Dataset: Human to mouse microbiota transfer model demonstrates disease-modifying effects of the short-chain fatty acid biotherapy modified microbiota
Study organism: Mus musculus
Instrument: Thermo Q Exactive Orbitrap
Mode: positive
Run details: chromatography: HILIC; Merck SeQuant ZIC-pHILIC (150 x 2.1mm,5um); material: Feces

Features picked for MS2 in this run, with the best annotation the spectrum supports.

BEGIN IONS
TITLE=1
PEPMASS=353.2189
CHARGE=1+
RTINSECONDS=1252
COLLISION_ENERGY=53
56.0498 5 C3H6N+
67.0544 8 C5H7+
84.0810 97 C5H10N+
95.0605 10 C5H7N2+
130.0866 23 C6H12NO2+
133.0767 5 C8H9N2+
179.1184 20 C10H15N2O+
223.1082 6 C11H15N2O3+
224.1399 22 C11H18N3O2+
273.1601 12 C16H21N2O2+ (loss of CH8N2O2)
307.1655 7 C16H23N2O4+ (loss of CH6N2)
308.1977 20 C16H26N3O3+ (loss of CH3NO)
336.1926 15 C17H26N3O4+ (loss of NH3)
353.2196 100 precursor
END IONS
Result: Composition C17H29N4O4+; not identified further. Class: Carboxylic acids and derivatives.

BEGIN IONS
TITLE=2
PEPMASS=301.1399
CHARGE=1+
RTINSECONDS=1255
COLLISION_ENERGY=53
68.0497 5 C4H6N+
70.0653 21 C4H8N+
72.0809 29 C4H10N+
80.0495 4 C5H6N+
84.0809 15 C5H10N+
137.0712 16 C7H9N2O+
149.0714 4 C8H9N2O+
211.1082 22 C10H15N2O3+ (loss of C3H6O3)
214.0714 5 C9H12NO5+ (loss of C4H9NO)
228.1109 24 C10H16N2O4+•
243.1706 7
256.1663 7
285.1449 10
301.1400 100 precursor
END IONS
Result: Composition C13H21N2O6+; not identified further.

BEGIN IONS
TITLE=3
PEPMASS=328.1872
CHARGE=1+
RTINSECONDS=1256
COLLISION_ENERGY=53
56.0498 5 C3H6N+
67.0545 4 C5H7+
84.0809 100 C5H10N+
85.0647 1
85.0842 5
109.0762 3
121.0763 1
130.0866 34 C6H12NO2+
131.0900 2
163.0870 2
181.0969 1
199.1084 10 C9H15N2O3+
283.1653 2
328.1872 48 precursor
END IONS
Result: Best ion formula, uncertain: C15H26N3O5+. Class: Carboxylic acids and derivatives.

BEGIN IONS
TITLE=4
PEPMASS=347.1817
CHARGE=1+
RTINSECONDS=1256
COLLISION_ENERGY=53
59.0494 3 C3H7O+
70.0653 4 C4H8N+
80.0496 3 C5H6N+
84.0809 18 C5H10N+
95.0606 3 C5H7N2+
108.0685 5 C6H8N2+•
109.0765 4 C6H9N2+
121.0762 3 C7H9N2+
130.0866 4 C6H12NO2+
199.1083 3 C9H15N2O3+
218.0927 9
257.1500 33 C12H21N2O4+ (loss of C3H6O3)
258.1531 4
347.1809 100 precursor
END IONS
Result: Formula C15H26N2O7 ([M+H]+), rings plus double bonds: 4. No structure assigned.

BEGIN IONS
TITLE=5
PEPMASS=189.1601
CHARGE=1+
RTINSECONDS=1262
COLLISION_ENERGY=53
56.0498 3
58.0653 1
60.0811 33 C3H10N+ protonated trimethylamine
61.0844 2
67.0545 6
84.0809 100 C5H10N+
85.0842 7
130.0866 60 C6H12NO2+ (loss of C3H9N)
131.0901 6
144.1387 3 C8H18NO+ (loss of CH3NO)
189.1603 45 precursor
END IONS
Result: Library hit: Nepsilon,nepsilon,nepsilon-trimethyllysine; C9H20N2O2; [M+H]+; C[N+](C)(C)CCCCC(N)C(=O)[O-]. Belongs to Carboxylic acids and derivatives.

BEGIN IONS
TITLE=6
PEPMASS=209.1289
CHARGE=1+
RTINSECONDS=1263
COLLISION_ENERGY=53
56.0498 3
58.0655 6 C3H8N+
67.0545 4 C5H7+
70.0653 5 C4H8N+
80.0497 17 C5H6N+
84.0810 72 C5H10N+
85.0842 4
130.0866 27 C6H12NO2+ (loss of C5H5N)
133.0764 8 C8H9N2+ (loss of C3H8O2)
134.0840 3
147.0923 5 C9H11N2+ (loss of C2H6O2)
149.1077 2
191.1183 4 C11H15N2O+ (loss of H2O)
209.1290 100 precursor
END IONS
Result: Composition C11H17N2O2+; not identified further. Class: Carboxylic acids and derivatives.

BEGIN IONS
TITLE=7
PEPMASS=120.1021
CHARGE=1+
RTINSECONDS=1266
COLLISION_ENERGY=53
56.0498 19 C3H6N+ (loss of C2H8O2)
57.0702 11 C4H9+ (loss of CH5NO2)
60.9579 4
65.0388 4
67.0545 48 C5H7+ (loss of 2 H2O + NH3)
69.0574 3
74.0601 8 C3H8NO+ (loss of C2H6O)
79.0212 3
84.0810 20 C5H10N+ (loss of 2 H2O)
85.0649 100 C5H9O+ (loss of H2O + NH3)
86.0682 5
91.0544 4
102.0915 24 C5H12NO+ (loss of H2O)
120.1022 20 precursor
END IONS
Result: C5H14NO2+; most likely C5H13NO2 as [M+H]+. No structure assigned. Class: Organooxygen compounds.
Structure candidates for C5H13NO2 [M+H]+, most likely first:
3-aminopentane-1,5-diol, NC(CCO)CCO, p=0.07
3-aminopentane-1,4-diol, CC(O)C(N)CCO, p=0.07
not listed, p=0.86

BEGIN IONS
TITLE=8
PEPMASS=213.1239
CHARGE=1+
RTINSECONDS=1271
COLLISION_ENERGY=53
80.0497 2
82.0654 2
90.0916 2
94.0527 6
95.0605 4 C5H7N2+
107.0606 3
108.0684 21 C6H8N2+•
121.0762 4 C7H9N2+ (loss of C3H8O3)
122.0844 4
123.0919 88 C7H11N2+ (loss of C3H6O3)
124.0953 7
147.0923 2
195.1135 3
213.1239 100 precursor
END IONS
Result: Composition C10H17N2O3+; not identified further.

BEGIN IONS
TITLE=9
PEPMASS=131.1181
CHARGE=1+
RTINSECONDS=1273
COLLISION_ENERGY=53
58.0654 9 C3H8N+ (loss of C3H7NO)
60.0447 2
60.0811 7 C3H10N+ (loss of C3H5NO)
69.0701 19 C5H9+ (loss of CH6N2O)
70.0653 7 C4H8N+ (loss of C2H7NO)
72.0446 12 C3H6NO+ (loss of C3H9N)
72.0810 40 C4H10N+ (loss of C2H5NO)
84.0447 5
84.0809 36 C5H10N+ (loss of CH5NO)
86.0602 2
86.0966 43 C5H12N+ (loss of CH3NO)
114.0916 100 C6H12NO+ (loss of NH3)
115.0949 7
131.1182 65 precursor
END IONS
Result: Composition C6H15N2O+; not identified further.
Structure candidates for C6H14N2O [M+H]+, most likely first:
N-acetylputrescine, CC(=O)NCCCCN, p=0.18
N-(5-aminopentyl)formamide, NCCCCCNC=O, p=0.04
not listed, p=0.78

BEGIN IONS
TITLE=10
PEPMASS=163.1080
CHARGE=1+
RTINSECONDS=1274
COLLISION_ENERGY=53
55.0545 7 C4H7+
56.0498 14 C3H6N+
74.0238 10 C2H4NO2+ (loss of C4H11NO)
82.0653 65 C5H8N+ (loss of CH7NO3)
84.0809 13 C5H10N+ (loss of CH5NO3)
86.0602 10 C4H8NO+ (loss of C2H7NO2)
100.0245 55
100.0758 30 C5H10NO+ (loss of CH5NO2)
118.0351 24
128.0709 100 C6H10NO2+ (loss of H2O + NH3)
136.9501 24
145.0973 11 C6H13N2O2+ (loss of H2O)
146.0815 22 C6H12NO3+ (loss of NH3)
163.1082 11 precursor
END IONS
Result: C6H15N2O3+; most likely C6H14N2O3 as [M+H]+. No structure assigned. Class: Carboxylic acids and derivatives.
Structure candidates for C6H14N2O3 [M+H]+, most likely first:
5-hydroxylysine, NCC(O)CCC(N)C(=O)O, p=0.29
2,6-diamino-6-hydroxyhexanoic acid, NC(O)CCCC(N)C(=O)O, p=0.15
3-hydroxylysine, NCCCC(O)C(N)C(=O)O, p=0.04
2,5-diamino-2-hydroxyhexanoic acid, CC(N)CCC(N)(O)C(=O)O, p=0.03
not listed, p=0.49

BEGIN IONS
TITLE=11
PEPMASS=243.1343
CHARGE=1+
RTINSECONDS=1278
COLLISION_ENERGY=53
94.0655 3 C6H8N+
95.0607 3 C5H7N2+
107.0606 3 C6H7N2+
109.0763 5 C6H9N2+
121.0765 3 C7H9N2+
122.0842 9 C7H10N2+•
123.0556 5 C6H7N2O+
123.0925 4 C7H11N2+
135.0920 4 C8H11N2+
137.0712 3 C7H9N2O+
153.1026 39 C8H13N2O+ (loss of C3H6O3)
154.1067 3
213.1243 3 C10H17N2O3+ (loss of CH2O)
243.1343 100 precursor
END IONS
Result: Composition C11H19N2O4+; not identified further.

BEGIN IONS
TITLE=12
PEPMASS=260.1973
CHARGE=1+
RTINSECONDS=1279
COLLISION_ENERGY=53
58.0654 14 C3H8N+
60.0811 13 C3H10N+
70.0653 16 C4H8N+
72.0810 24 C4H10N+
82.0652 3 C5H8N+
84.0809 25 C5H10N+
111.0919 3 C6H11N2+
116.0709 4 C5H10NO2+
130.9332 3
131.1184 6 C6H15N2O+
144.0773 3 C5H10N3O2+
148.9436 3
201.1243 3 C9H17N2O3+ (loss of C3H9N)
260.1974 100 precursor
END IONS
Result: C12H26N3O3+; most likely C12H26N3O3 as [M]+. No structure assigned. Class: Carboxylic acids and derivatives.
Structure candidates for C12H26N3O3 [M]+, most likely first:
CC(C(=O)NC(CCCCN)C(=O)O)[N+](C)(C)C (in silico), p=0.19
not listed, p=0.81
